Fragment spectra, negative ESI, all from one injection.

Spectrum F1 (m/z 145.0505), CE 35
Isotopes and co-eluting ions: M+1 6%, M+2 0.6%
large [over 40%]: [57.034 [C3H5O- (C3H4O3 lost)]	83.050 [C5H7O- (CH2O3 lost)]	127.040 [C6H7O3- (H2O lost)]	145.050 [C6H9O4- precursor]]
medium [10 to 40%]: [59.014 [C2H3O2- (C4H6O2 lost)]	71.014 [C3H3O2- (C3H6O2 lost)]	71.050 [C4H7O- (C2H2O3 lost)]	73.029 [C3H5O2- (C3H4O2 lost)]	85.029 [C4H5O2- (C2H4O2 lost)]	99.045 [C5H7O2- (CH2O2 lost)]	101.060 [C5H9O2- (CO2 lost)]]
small [up to 10%]: [55.019	81.034 [C5H5O- (CH2O2 + H2O lost)]	83.013	100.933	101.024	109.029 [C6H5O2- (2 H2O lost)]]
-> Composition C6H9O4-; not identified further. (p = 1.00). It comes off at 160 s.

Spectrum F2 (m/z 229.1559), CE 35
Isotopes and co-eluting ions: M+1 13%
large [over 40%]: [111.020 [C4H3N2O2-]]
medium [10 to 40%]: [155.010	229.155 [C11H21N2O3- precursor]]
small [up to 10%]: [69.948	115.991	130.087 [C6H12NO2- (C5H9NO lost)]	145.050	155.982	185.165 [C10H21N2O- (CO2 lost)]]
-> Likely formula C11H22N2O3 ([M-H]-, ion C11H21N2O3-). (p = 0.99). It comes off at 161 s.
Chance of each structure for C11H22N2O3 [M-H]-: 0.16 Valylleucine, CC(C)CC(NC(=O)C(N)C(C)C)C(=O)O; 0.09 ValylIsoleucine, CCC(C)C(NC(=O)C(N)C(C)C)C(=O)O; 0.75 not listed

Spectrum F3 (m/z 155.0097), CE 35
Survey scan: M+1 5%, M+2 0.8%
large [over 40%]: [111.020 [C4H3N2O2- (CO2 lost)]]
small [up to 10%]: [59.014 [C2H3O2- (C3N2O2 lost)]	67.030]
-> Likely formula C5H4N2O4 ([M-H]-, ion C5H3N2O4-). (p = 0.99). It comes off at 161 s.
Chance of each structure for C5H4N2O4 [M-H]-: 0.33 Orotic acid, O=C(O)c1cc(O)nc(O)n1; 0.67 not listed

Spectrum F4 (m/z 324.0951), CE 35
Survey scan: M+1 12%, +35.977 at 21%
large [over 40%]: [150.042 [C5H4N5O-]]
medium [10 to 40%]: [108.020 [C4H2N3O-]	133.015	164.057 [C6H6N5O-]	192.052 [C7H6N5O2-]	282.085]
small [up to 10%]: [80.916	107.036	110.899	112.896	126.031	134.036 [C6H4N3O-]	204.053	324.096 [C12H14N5O6- precursor]]
-> Likely formula C12H15N5O6 ([M-H]-, ion C12H14N5O6-). Likely class: Purine nucleosides. (p = 0.99). It comes off at 164 s.
Chance of each structure for C12H15N5O6 [M-H]-: 0.24 CC(=O)NC1=NC(=O)C2N=CN(C3OC(CO)C(O)C3O)C2=N1; 0.04 CC(=O)OCC1OC(n2cnc3c(=O)[nH]c(N)nc32)C(O)C1O; 0.72 not listed

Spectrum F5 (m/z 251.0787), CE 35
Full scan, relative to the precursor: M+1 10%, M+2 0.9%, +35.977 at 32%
large [over 40%]: [135.031 [C5H3N4O- (piece *n1cnc2c(=O)[nH]cnc21)]]
medium [10 to 40%]: [161.046 [C7H5N4O- (C3H6O3 lost)]	251.078 [C10H11N4O4- precursor]]
small [up to 10%]: [92.025 [C4H2N3-]	108.020 [C4H2N3O-]	118.041 [C6H4N3-]	215.140]
-> Putatively Deoxyinosine (C10H12N4O4, [M-H]-): c1(=O)[nH]cnc2c1ncn2C1CC(O)C(CO)O1. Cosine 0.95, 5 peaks. It comes off at 174 s.

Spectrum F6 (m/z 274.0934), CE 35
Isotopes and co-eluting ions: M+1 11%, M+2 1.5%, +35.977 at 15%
large [over 40%]: [89.024 [C3H5O3-]	274.093 [C11H16NO7- precursor]]
medium [10 to 40%]: [100.040 [C4H6NO2-]]
small [up to 10%]: [58.029 [C2H4NO-]	59.013	71.014 [C3H3O2-]	83.013	112.040 [C5H6NO2-]	140.035	142.050	154.050	202.072 [C8H12NO5- (C3H4O2 lost)]	232.082 [C9H14NO6- (C2H2O lost)]]
-> Composition C11H16NO7-; not identified further. May be an in-source fragment. (p = 1.00). It comes off at 175 s.

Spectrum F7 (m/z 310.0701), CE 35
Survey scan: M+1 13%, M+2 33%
large [over 40%]: [89.024 [C3H5O3-]	274.093 [C11H16NO7- (HCl lost)]]
small [up to 10%]: [58.029	71.014 [C3H3O2-]	100.040 [C4H6NO2-]	112.040	142.051	154.051	202.072	232.082 [C9H14NO6- (C2H3ClO lost)]	275.096]
-> Likely formula C11H17NO7 ([M+Cl]-, ion C11H17ClNO7-). (p = 0.90). It comes off at 178 s.
Chance of each structure for C11H17NO7 [M+Cl]-: 0.48 CC(O)=NC1C2OCC(O2)C(O)C1OC(C)C(=O)O; 0.03 CC(=O)NC1C2COC(O2)C(O)C1OC(C)C(=O)O; 0.49 not listed

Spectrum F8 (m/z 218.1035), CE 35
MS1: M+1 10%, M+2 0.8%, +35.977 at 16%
large [over 40%]: [88.040 [C3H6NO2-]	146.082 [C6H12NO3- (piece *NC(=O)C(O)C(C)(C)CO)]]
medium [10 to 40%]: [71.014 [C3H3O2-]	71.050 [C4H7O- (piece *C(C)(C)CO)]	99.045 [C5H7O2-]]
small [up to 10%]: [59.013 [C2H3O2- acetate or sugar cross-ring ion]	116.071 [C5H10NO2-]	218.103 [C9H16NO5- precursor]]
-> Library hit: pantothenic acid; C9H17NO5; [M-H]-; CC(C)(CO)C(O)C(=O)NCCC(=O)O. Compound class: Organic oxygen compounds > Organooxygen compounds. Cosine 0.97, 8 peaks. It comes off at 188 s.

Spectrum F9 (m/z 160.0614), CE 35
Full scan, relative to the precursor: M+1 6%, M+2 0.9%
large [over 40%]: [74.024 [C2H4NO2- glycinate]]
medium [10 to 40%]: [72.045 [C3H6NO- (C3H4O3 lost)]	98.024 [C4H4NO2- (C2H6O2 lost)]	116.035 [C4H6NO3- (C2H4O lost)]]
small [up to 10%]: [59.013	70.029 [C3H4NO- (C3H6O3 lost)]	98.061	160.061 [C6H10NO4- precursor]]
-> [M-H]- of C6H11NO4; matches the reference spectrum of CC(=O)NC(C(=O)O)C(C)O. Regioisomers cannot be ruled out by MS2. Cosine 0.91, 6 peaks. It comes off at 188 s.

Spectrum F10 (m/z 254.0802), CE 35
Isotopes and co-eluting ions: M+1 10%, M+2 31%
large [over 40%]: [88.040 [C3H6NO2-]	146.082 [C6H12NO3- (piece *NC(=O)C(O)C(C)(C)CO)]	218.103 [C9H16NO5- (HCl lost)]]
medium [10 to 40%]: [59.014 [C2H3O2- acetate or sugar cross-ring ion]	71.050 [C4H7O- (piece *C(C)(C)CO)]]
small [up to 10%]: [71.014 [C3H3O2-]	99.045 [C5H7O2-]]
-> pantothenic acid, CC(C)(CO)C(O)C(=O)NCCC(=O)O; C9H17NO5, [M+Cl]-. No standard was run. Likely class: Organooxygen compounds. (p = 0.97). It comes off at 188 s.
Chance of each structure for C9H17NO5 [M+Cl]-: 0.97 pantothenic acid, CC(C)(CO)C(O)C(=O)NCCC(=O)O; 0.03 not listed

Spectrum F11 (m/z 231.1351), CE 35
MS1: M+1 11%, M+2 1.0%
large [over 40%]: [130.087 [C6H12NO2-]	187.108 [C8H15N2O3- (C2H4O lost)]]
medium [10 to 40%]: [73.040 [C2H5N2O-]	143.119 [C7H15N2O- (C3H4O3 lost)]]
small [up to 10%]: [66.049	70.920	107.970	112.853	189.054	231.135 [C10H19N2O4- precursor]]
-> Likely formula C10H20N2O4 ([M-H]-, ion C10H19N2O4-). Likely class: Carboxylic acids and derivatives. (p = 1.00). It comes off at 188 s.
Chance of each structure for C10H20N2O4 [M-H]-: 0.30 Threonylleucine, CC(C)CC(NC(=O)C(N)C(C)O)C(=O)O; 0.20 Thr-Ile, CCC(C)C(NC(=O)C(N)C(C)O)C(=O)O; 0.50 not listed

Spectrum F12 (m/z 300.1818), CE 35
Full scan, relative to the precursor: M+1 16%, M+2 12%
large [over 40%]: [99.008 [C4H3O3-]]
small [up to 10%]: [55.019 [C3H3O-]	78.959	108.901	152.995]
-> Likely formula C15H27NO5 ([M-H]-, ion C15H26NO5-). (p = 0.97). It comes off at 190 s.

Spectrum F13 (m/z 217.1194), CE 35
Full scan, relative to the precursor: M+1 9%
large [over 40%]: [59.014 [C2H3O2-]]
medium [10 to 40%]: [53.999 [C2NO-]	88.040 [C3H6NO2-]	116.071 [C5H10NO2-]	117.138	135.913	149.975	149.983	150.002	150.009	171.180	173.093 [C7H13N2O3- (C2H4O lost)]	174.992	195.917]
-> Composition C9H17N2O4-; not identified further. (p = 0.93). It comes off at 203 s.

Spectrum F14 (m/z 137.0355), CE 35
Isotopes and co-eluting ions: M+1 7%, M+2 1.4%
large [over 40%]: [93.045 [C5H5N2- (CO2 lost)]]
medium [10 to 40%]: [66.035 [C4H4N- (C2HNO2 lost)]	99.925]
small [up to 10%]: [50.976	72.914	137.035 [C6H5N2O2- precursor]]
-> Likely formula C6H6N2O2 ([M-H]-, ion C6H5N2O2-). (p = 0.98). It comes off at 205 s.
Chance of each structure for C6H6N2O2 [M-H]-: 0.26 Urocanic acid, O=C(O)C=Cc1cnc[nH]1; 0.08 2-aminonicotinic acid, Nc1ncccc1C(=O)O; 0.03 6-aminonicotinic acid, Nc1ccc(C(=O)O)cn1; 0.63 not listed

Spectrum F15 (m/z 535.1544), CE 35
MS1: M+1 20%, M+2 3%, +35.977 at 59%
large [over 40%]: [135.031 [C5H3N4O-]	267.073]
small [up to 10%]: [268.077]
-> Composition C20H23N8O10-; not identified further. Likely class: Purine nucleosides. (p = 0.99). It comes off at 218 s.

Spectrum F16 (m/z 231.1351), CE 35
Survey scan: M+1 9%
large [over 40%]: [130.087 [C6H12NO2-]	143.118 [C7H15N2O- (C3H4O3 lost)]	187.108 [C8H15N2O3- (C2H4O lost)]]
medium [10 to 40%]: [59.013 [C2H3O2-]	132.931	137.022	149.998	150.005]
-> Likely formula C10H20N2O4 ([M-H]-, ion C10H19N2O4-). Likely class: Carboxylic acids and derivatives. (p = 0.96). It comes off at 223 s.
Chance of each structure for C10H20N2O4 [M-H]-: 0.30 Threonylleucine, CC(C)CC(NC(=O)C(N)C(C)O)C(=O)O; 0.20 Thr-Ile, CCC(C)C(NC(=O)C(N)C(C)O)C(=O)O; 0.50 not listed

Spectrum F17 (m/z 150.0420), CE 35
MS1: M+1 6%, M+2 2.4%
large [over 40%]: [66.009	133.015]
medium [10 to 40%]: [126.031	150.042 [C5H4N5O- precursor]]
small [up to 10%]: [78.009 [C3N3- (C2H4N2O lost)]	82.040 [C3H4N3- (C2N2O lost)]	90.009 [C4N3- (CH4N2O lost)]	107.036 [C4H3N4- (HNCO lost)]	108.020 [C4H2N3O- (CH2N2 lost)]]
-> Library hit: guanine; C5H5N5O; [M-H]-; Nc1nc2nc[nH]c2c(=O)[nH]1. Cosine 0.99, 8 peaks. It comes off at 232 s.

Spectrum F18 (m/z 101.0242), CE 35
large [over 40%]: [59.014 [C2H3O2- (C2H2O lost)]]
medium [10 to 40%]: [57.034 [C3H5O- (CO2 lost)]]
small [up to 10%]: [60.017	91.960]
-> Composition C4H5O3-; not identified further. (p = 0.97). It comes off at 242 s.

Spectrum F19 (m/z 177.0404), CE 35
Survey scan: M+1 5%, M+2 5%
large [over 40%]: [87.008 [C3H3O3- (C3H6O3 lost)]]
medium [10 to 40%]: [59.013 [C2H3O2- acetate or sugar cross-ring ion]]
small [up to 10%]: [57.034 [C3H5O-]	85.029 [C4H5O2- (C2H4O4 lost)]	129.019 [C5H5O4- (CH4O2 lost)]	138.132]
-> C6H10O6, seen as [M-H]-. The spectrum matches 2-keto-3-deoxy-d-gluconic acid, O=C(O)C(=O)CC(O)C(O)CO (MSI level 2). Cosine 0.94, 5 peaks. It comes off at 244 s.

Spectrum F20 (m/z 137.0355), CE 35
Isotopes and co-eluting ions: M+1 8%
large [over 40%]: [93.045 [C5H5N2- (CO2 lost)]]
medium [10 to 40%]: [66.034 [C4H4N- (C2HNO2 lost)]]
small [up to 10%]: [99.925	100.090	137.035 [C6H5N2O2- precursor]]
-> Likely formula C6H6N2O2 ([M-H]-, ion C6H5N2O2-). (p = 0.98). It comes off at 247 s.
Chance of each structure for C6H6N2O2 [M-H]-: 0.26 Urocanic acid, O=C(O)C=Cc1cnc[nH]1; 0.08 2-aminonicotinic acid, Nc1ncccc1C(=O)O; 0.03 6-aminonicotinic acid, Nc1ccc(C(=O)O)cn1; 0.63 not listed

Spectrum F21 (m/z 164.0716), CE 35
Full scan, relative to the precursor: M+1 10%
large [over 40%]: [72.009 [C2H2NO2- (C7H8 lost)]	147.045 [C9H7O2- (NH3 lost)]]
medium [10 to 40%]: [128.035	164.071 [C9H10NO2- precursor]]
small [up to 10%]: [91.055 [C7H7- (piece *Cc1ccccc1)]]
-> Phenylalanine, NC(Cc1ccccc1)C(=O)O; C9H11NO2, [M-H]-. No standard was run. (p = 0.94). It comes off at 276 s.
Chance of each structure for C9H11NO2 [M-H]-: 0.94 Phenylalanine, NC(Cc1ccccc1)C(=O)O; 0.06 not listed

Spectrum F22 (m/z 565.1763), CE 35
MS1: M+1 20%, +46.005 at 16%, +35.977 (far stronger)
large [over 40%]: [150.042 [C5H4N5O-]	282.084]
small [up to 10%]: [133.015	208.985	283.087]
-> Composition C20H25N10O10-; not identified further. (p = 0.99). It comes off at 293 s.

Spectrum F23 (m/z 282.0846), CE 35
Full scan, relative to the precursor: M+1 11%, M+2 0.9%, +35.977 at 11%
large [over 40%]: [150.042 [C5H4N5O- (piece *n1cnc2c(=O)nc(N)[nH]c21)]]
medium [10 to 40%]: [133.015	282.084 [C10H12N5O5- precursor]]
small [up to 10%]: [107.036 [C4H3N4-]	108.020 [C4H2N3O-]	126.031 [C4H4N3O2-]]
-> Guanosine, C10H13N5O5, [M-H]-, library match (level 2). SMILES Nc1nc(=O)c2ncn(C3OC(CO)C(O)C3O)c2[nH]1 No standard was run, so an isomer is possible. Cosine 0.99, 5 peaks. It comes off at 294 s.

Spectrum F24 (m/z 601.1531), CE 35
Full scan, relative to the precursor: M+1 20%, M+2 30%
large [over 40%]: [282.084]
medium [10 to 40%]: [150.042 [C5H4N5O-]	318.061]
small [up to 10%]: [283.088]
-> Composition C20H26ClN10O10-; not identified further. Another ion of the same compound would help confirm this. (p = 0.97). It comes off at 300 s.

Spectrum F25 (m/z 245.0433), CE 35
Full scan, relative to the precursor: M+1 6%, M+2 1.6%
large [over 40%]: [78.959 [O3P-]	152.995 [C3H6O5P- (C3H8O3 lost)]]
medium [10 to 40%]: [171.006 [C3H8O6P- (C3H6O2 lost)]	245.043 [C6H14O8P- precursor]]
small [up to 10%]: [96.969 [H2O4P-]]
-> Composition C6H14O8P-; not identified further. (p = 1.00). It comes off at 332 s.

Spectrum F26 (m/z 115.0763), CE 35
large [over 40%]: [56.924	59.013 [C2H3O2- (C4H8 lost)]	71.050 [C4H7O- (C2H4O lost)]	93.039]
-> Composition C6H11O2-; not identified further. (p = 0.94). It comes off at 336 s.

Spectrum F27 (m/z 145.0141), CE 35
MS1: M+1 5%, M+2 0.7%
large [over 40%]: [57.034 [C3H5O- (C2O4 lost)]	59.014 [C2H3O2- (C3H2O3 lost)]	101.024 [C4H5O3- (CO2 lost)]]
medium [10 to 40%]: [73.029 [C3H5O2- (C2O3 lost)]]
small [up to 10%]: [62.898	114.938	145.013 [C5H5O5- precursor]]
-> Likely formula C5H6O5 ([M-H]-, ion C5H5O5-). (p = 0.98). It comes off at 337 s.
Chance of each structure for C5H6O5 [M-H]-: 0.50 Alpha-ketoglutaric acid, O=C(O)CCC(=O)C(=O)O; 0.20 Acetonedicarboxylic acid, O=C(O)CC(=O)CC(=O)O; 0.30 not listed

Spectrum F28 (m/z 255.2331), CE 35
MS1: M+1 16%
large [over 40%]: [59.014 [C2H3O2-]	255.233 [C16H31O2- precursor]]
small [up to 10%]: [60.056	70.895	84.044	86.942	87.029	103.884	188.783	208.254]
-> Composition C16H31O2-; not identified further. (p = 0.95). It comes off at 344 s.
Chance of each structure for C16H32O2 [M-H]-: 0.07 tetradecan-2-yl acetate, CCCCCCCCCCCCC(C)OC(C)=O; 0.05 Tetradecyl acetate, CCCCCCCCCCCCCCOC(C)=O; 0.04 tetradecan-7-yl acetate, CCCCCCCC(CCCCCC)OC(C)=O; 0.03 tetradecan-6-yl acetate, CCCCCCCCC(CCCCC)OC(C)=O; 0.81 not listed

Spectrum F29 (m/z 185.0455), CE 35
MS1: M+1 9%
large [over 40%]: [97.066 [C6H9O- (C2O4 lost)]]
small [up to 10%]: [69.034 [C4H5O-]	79.055 [C6H7-]	95.050 [C6H7O- (C2H2O4 lost)]]
-> Likely formula C8H10O5 ([M-H]-, ion C8H9O5-). (p = 0.97). It comes off at 345 s.
Chance of each structure for C8H10O5 [M-H]-: 0.10 3-(2-hydroxy-4-methyl-5-oxo-2H-furan-3-yl)propanoic acid, CC1=C(CCC(=O)O)C(O)OC1=O; 0.90 not listed

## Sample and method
Organism: Vibrio cholerae
Mass spectrometer: Thermo Fusion Orbitrap
Study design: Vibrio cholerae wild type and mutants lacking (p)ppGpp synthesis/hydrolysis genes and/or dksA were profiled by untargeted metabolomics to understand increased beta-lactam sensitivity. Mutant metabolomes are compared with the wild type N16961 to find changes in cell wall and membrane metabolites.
Sample: method: hilic neg; material: bacterial cells; strain: N16961 background; factor: mutanat; sample source: Bacterial origin
Dataset: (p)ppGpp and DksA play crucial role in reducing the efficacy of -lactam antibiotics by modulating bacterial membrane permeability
